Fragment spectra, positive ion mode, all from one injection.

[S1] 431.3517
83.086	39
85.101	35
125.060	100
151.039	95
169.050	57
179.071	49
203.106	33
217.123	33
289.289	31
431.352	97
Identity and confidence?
Composition C28H47O3+; not identified further. Confidence 0.95. RT = 371 s.
Fragment ions: 83.086 C6H11+; 85.101 C6H13+; 125.060 C7H9O2+; 151.039 C8H7O3+; 179.071 C10H11O3+; 217.123 C14H17O2+; 289.289 C21H37+; 431.352 C28H47O3+ precursor

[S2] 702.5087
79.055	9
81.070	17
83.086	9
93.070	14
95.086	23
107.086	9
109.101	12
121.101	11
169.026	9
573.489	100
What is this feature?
Composition C38H73NO8P+; not identified further. Likely class: Glycerophospholipids. Confidence 0.99. RT = 372 s.
Fragment ions: 79.055 C6H7+; 81.070 C6H9+; 83.086 C6H11+; 93.070 C7H9+; 95.086 C7H11+; 107.086 C8H11+; 109.101 C8H13+; 121.101 C9H13+; 169.026 C4H10O5P+; 573.489 C37H65O4+

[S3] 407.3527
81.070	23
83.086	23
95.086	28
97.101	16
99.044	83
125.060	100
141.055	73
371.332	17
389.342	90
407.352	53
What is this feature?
Composition C26H47O3+; not identified further. Confidence 0.99. RT = 371 s.
Fragment ions: 81.070 C6H9+; 83.086 C6H11+; 95.086 C7H11+; 97.101 C7H13+; 99.044 C5H7O2+; 125.060 C7H9O2+; 141.055 C7H9O3+; 371.332 C26H43O+ loss of 2 H2O; 389.342 C26H45O2+ loss of H2O; 407.352 C26H47O3+ precursor

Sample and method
Organism: Cucumis melo
MS platform: Q Exactive
Material: leaf 5
Treatment: Pseudomonas 1606 and 3610 together
Study: bacterized plants
Accession: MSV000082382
